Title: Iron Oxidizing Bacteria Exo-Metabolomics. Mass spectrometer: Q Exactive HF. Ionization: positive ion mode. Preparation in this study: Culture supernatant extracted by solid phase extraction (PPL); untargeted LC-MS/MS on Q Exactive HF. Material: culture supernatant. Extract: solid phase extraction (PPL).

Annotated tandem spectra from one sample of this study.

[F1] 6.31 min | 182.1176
72.0450:33[C3H6NO+] 112.0761:4 124.0840:3 130.9820:3 137.0598:100[C8H9O2+ loss of C2H7N] 153.9780:4 158.9766:2 182.1176:46[C10H16NO2+ (precursor)]
-> Ion formula C10H16NO2+; adduct and structure open. Estimated probability 0.99.

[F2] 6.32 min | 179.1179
72.0450:96[C3H6NO+] 106.0654:20[C7H8N+ loss of C3H7NO] 134.0601:100[C8H8NO+ loss of C2H7N] 164.0404:2 179.1182:6[C10H15N2O+ (precursor)]
-> Ion formula C10H15N2O+; adduct and structure open. Likely class: Benzene and substituted derivatives. Estimated probability 0.99.

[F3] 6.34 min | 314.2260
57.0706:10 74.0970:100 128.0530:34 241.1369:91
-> Unassigned.

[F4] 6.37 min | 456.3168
57.0342:4 59.0499:100[C3H7O+] 74.0971:19 103.0758:15[C5H11O2+] 115.0757:5[C6H11O2+] 117.0914:8[C6H13O2+] 131.0704:71[C6H11O3+] 175.1326:2
-> Likely formula C21H42O9 ([M+NH4]+, ion C21H46NO9+). Estimated probability 0.96.
Candidates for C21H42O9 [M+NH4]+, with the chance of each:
- 6% CC(O)COC(C)COC(C)COC(C)COC(C)COC(C)COC(C)C(=O)O (in silico)
- 4% CC(O)COC(C)COC(C)COC(C)COC(C)COC(C)COCCC(=O)O
- 90% other

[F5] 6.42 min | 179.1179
71.0497:3 72.0450:94[C3H6NO+] 81.0340:15[C5H5O+ loss of C5H10N2] 95.0496:3 106.0654:20[C7H8N+ loss of C3H7NO] 119.0857:3 134.0601:100[C8H8NO+ loss of C2H7N] 161.1325:2 164.0400:2 179.1188:5[C10H15N2O+ (precursor)]
-> Ion formula C10H15N2O+; adduct and structure open. Likely class: Benzene and substituted derivatives. Estimated probability 0.99.

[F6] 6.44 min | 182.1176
72.0450:41[C3H6NO+] 81.0704:4[C6H9+] 109.0651:4[C7H9O+ loss of C3H7NO] 112.0761:1 126.0550:1 126.1279:2[C8H16N+ loss of C2O2] 130.9820:2 137.0600:1 139.0628:3 140.0706:12[C7H10NO2+ loss of C3H6] 153.9780:2 154.1226:3[C9H16NO+ loss of CO] 158.9768:1 182.1175:100[C10H16NO2+ (precursor)]
-> Ion formula C10H16NO2+; adduct and structure open. Estimated probability 0.98.

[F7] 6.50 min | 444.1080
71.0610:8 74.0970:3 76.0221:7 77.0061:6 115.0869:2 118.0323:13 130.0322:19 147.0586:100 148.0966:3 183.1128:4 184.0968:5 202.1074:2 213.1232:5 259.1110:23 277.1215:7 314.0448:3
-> No confident match or formula.

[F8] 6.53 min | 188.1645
55.0549:6[C4H7+] 72.0450:100[C3H6NO+] 83.0860:3 97.1015:8[C7H13+ loss of C3H9NO2] 100.0760:2 114.0916:7[C6H12NO+ loss of C4H10O] 144.0804:3 167.0552:3 170.0600:8 170.1538:27[C10H20NO+ loss of H2O] 188.1643:24[C10H22NO2+ (precursor)]
-> Likely formula C10H21NO2 ([M+H]+, ion C10H22NO2+). Estimated probability 0.96.

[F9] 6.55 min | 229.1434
57.0706:15[C4H9+] 67.0548:15[C5H7+] 69.0706:9[C5H9+] 71.0498:12[C4H7O+] 71.0861:41[C5H11+] 81.0340:17[C5H5O+] 81.0704:16[C6H9+] 85.1017:36[C6H13+] 95.0496:8[C6H7O+] 95.0859:23[C7H11+] 99.0808:42[C6H11O+] 109.1015:12[C8H13+] 113.0963:24[C7H13O+] 123.1171:8[C9H15+] 127.0392:9[C6H7O3+] 133.1013:21[C10H13+ loss of C2H8O4] 141.1274:100[C9H17O+ loss of C3H4O3] 151.1118:29[C10H15O+ loss of C2H6O3] 165.1274:49[C11H17O+ loss of CH2O2 + H2O] 169.1222:41[C10H17O2+ loss of C2H4O2] 211.1327:39[C12H19O3+ loss of H2O] 229.1426:14[C12H21O4+ (precursor)]
-> Ion formula C12H21O4+; adduct and structure open. Estimated probability 1.00.

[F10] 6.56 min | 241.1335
106.0654:3 120.0445:17[C7H6NO+] 128.0529:2 134.0600:100[C8H8NO+] 241.1334:22[C15H17N2O+ (precursor)]
-> Likely formula C15H16N2O ([M+H]+, ion C15H17N2O+). Likely class: Benzene and substituted derivatives. Estimated probability 0.96.
Candidates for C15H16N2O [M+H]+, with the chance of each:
- 46% bis[4-(methylamino)phenyl]methanone, CNc1ccc(C(=O)c2ccc(NC)cc2)cc1
- 4% 1,3-Dimethyl-1,3-diphenylurea, CN(C(=O)N(C)c1ccccc1)c1ccccc1
- 50% other

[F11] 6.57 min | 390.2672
57.0706:10[C4H9+] 67.0548:20[C5H7+] 72.0450:41[C3H6NO+] 74.0970:82[C4H12N+] 81.0704:21[C6H9+] 93.0703:15[C7H9+] 95.0860:15[C7H11+] 97.0110:16[C5H5S+] 107.0859:11[C8H11+] 109.1015:13[C8H13+] 111.0269:15[C6H7S+] 119.0857:10[C9H11+] 121.1013:10[C9H13+] 181.0683:13[C10H13OS+] 218.0683:17 262.1465:9 291.1789:10[C18H27OS+ loss of C2H13NO3] 309.1884:11[C18H29O2S+ loss of C2H11NO2] 327.1983:26 345.2093:16 372.2580:44[C20H38NO3S+ loss of H2O] 390.2670:100[C20H40NO4S+ (precursor)]
-> Formula only (level 4): ion C20H40NO4S+; adduct uncertain.

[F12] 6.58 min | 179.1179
59.0499:2 72.0450:95[C3H6NO+] 106.0654:19[C7H8N+ loss of C3H7NO] 119.0857:3 121.1013:2 134.0601:100[C8H8NO+ loss of C2H7N] 164.0403:3 179.1179:6[C10H15N2O+ (precursor)]
-> Ion formula C10H15N2O+; adduct and structure open. Likely class: Benzene and substituted derivatives. Estimated probability 0.99.

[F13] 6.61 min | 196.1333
57.0340:5[C3H5O+] 57.0705:4[C4H9+] 72.0450:17[C3H6NO+] 83.0859:5[C6H11+] 94.0654:6[C6H8N+] 109.0651:100[C7H9O+ loss of C4H9NO] 110.9900:6 111.0805:10[C7H11O+ loss of C4H7NO] 112.0757:7[C6H10NO+ loss of C5H8O] 116.9659:5 123.0804:6[C8H11O+ loss of C3H7NO] 130.9818:7 138.0371:27 140.1068:9[C8H14NO+ loss of C3H4O] 144.9973:7 150.0373:5 167.0533:4 167.9938:8 168.1380:18[C10H18NO+ loss of CO] 172.9924:18 178.0688:4 196.1331:33[C11H18NO2+ (precursor)]
-> Ion formula C11H18NO2+; adduct and structure open. Estimated probability 0.98.

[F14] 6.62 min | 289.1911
72.0449:4 154.1226:36[C9H16NO+] 176.1070:15[C11H14NO+] 182.1176:100[C10H16NO2+] 204.1021:22[C12H14NO2+ loss of C5H11N]
-> Likely formula C17H24N2O2 ([M+H]+, ion C17H25N2O2+). Estimated probability 0.98.
Candidates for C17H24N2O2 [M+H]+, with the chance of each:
- 28% N-methyl-5-oxo-N-phenyl-5-piperidin-1-ylpentanamide, CN(C(=O)CCCC(=O)N1CCCCC1)c1ccccc1
- 6% N-cyclopentyl-N'-methyl-N'-phenylpentanediamide, CN(C(=O)CCCC(=O)NC1CCCC1)c1ccccc1
- 66% other

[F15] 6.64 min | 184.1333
55.0549:33[C4H7+] 57.0705:1 69.0339:1 69.0705:4[C5H9+] 71.0496:2 72.0450:11[C3H6NO+] 86.0970:6[C5H12N+ loss of C5H6O2] 112.0760:25[C6H10NO+ loss of C4H8O] 128.1432:2[C8H18N+ loss of C2O2] 130.0864:61[C6H12NO2+ loss of C4H6] 132.9783:2 139.0210:3 156.1385:3[C9H18NO+ loss of CO] 165.9781:15 166.9808:3 184.1332:100[C10H18NO2+ (precursor)]
-> Ion formula C10H18NO2+; adduct and structure open. Estimated probability 1.00.

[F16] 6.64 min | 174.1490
55.0550:3[C4H7+] 57.0705:32[C4H9+] 62.0243:32[CH4NO2+] 72.0450:18[C3H6NO+] 88.0218:5 88.0397:2 89.0254:3 106.0651:2 118.0659:12 118.0864:72[C5H12NO2+ loss of C4H8] 128.0530:4 129.0566:8 131.0727:2 132.0806:33 144.0813:5 145.0885:7 146.0956:8 156.1381:4[C9H18NO+ loss of H2O] 157.1004:2 158.0964:4 159.1040:11 174.1488:100[C9H20NO2+ (precursor)]
-> Likely formula C9H19NO2 ([M+H]+, ion C9H20NO2+). Estimated probability 0.90.

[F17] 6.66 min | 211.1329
57.0705:35[C4H9+ (*C=CCC)] 67.0549:21[C5H7+] 69.0705:23[C5H9+ (*CC=CCC)] 70.0657:28 81.0704:34[C6H9+] 83.0497:20[C5H7O+] 85.0653:48[C5H9O+] 86.0969:36 91.0547:38[C7H7+] 93.0704:22[C7H9+] 95.0495:24[C6H7O+] 95.0859:23[C7H11+] 105.0702:45[C8H9+] 109.0651:36[C7H9O+] 123.0807:26[C8H11O+ loss of C4H8O2] 133.1013:100[C10H13+ loss of C2H6O3] 147.1170:42[C11H15+ loss of CH2O2 + H2O] 151.0755:18[C9H11O2+ loss of C3H8O] 151.1118:75[C10H15O+ (*C1CCC(=O)C1CC=CCC)] 165.1273:34[C11H17O+ loss of CH2O2] 175.1117:20[C12H15O+ loss of 2 H2O] 193.1225:28[C12H17O2+ loss of H2O]
-> [M+H]+ of Jasmonic acid (C12H18O3); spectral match. CCC=CCC1C(=O)CCC1CC(=O)O. Belongs to Lipids and lipid-like molecules > Fatty Acyls.

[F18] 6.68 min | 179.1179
59.0498:3 72.0450:98[C3H6NO+] 106.0654:20[C7H8N+ loss of C3H7NO] 119.0857:4 134.0601:100[C8H8NO+ loss of C2H7N] 164.0401:4 179.1189:5[C10H15N2O+ (precursor)]
-> Ion formula C10H15N2O+; adduct and structure open. Likely class: Benzene and substituted derivatives. Estimated probability 0.99.

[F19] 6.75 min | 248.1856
57.0705:100[C4H9+] 100.0761:13[C5H10NO+] 118.0865:3 156.1383:45[C9H18NO+ loss of C3H8O3] 174.1488:8[C9H20NO2+ loss of C3H6O2] 230.1754:3
-> Likely formula C12H25NO4 ([M+H]+, ion C12H26NO4+). Likely class: Glycerolipids. Estimated probability 0.99.

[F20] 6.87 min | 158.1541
55.9351:1 57.0706:23[C4H9+] 72.0450:1 85.1017:2[C6H13+ loss of C3H7NO] 102.0917:43[C5H12NO+ loss of C4H8] 116.1074:2 125.0029:1 158.1539:100[C9H20NO+ (precursor)]
-> Likely formula C9H19NO ([M+H]+, ion C9H20NO+). Estimated probability 0.96.
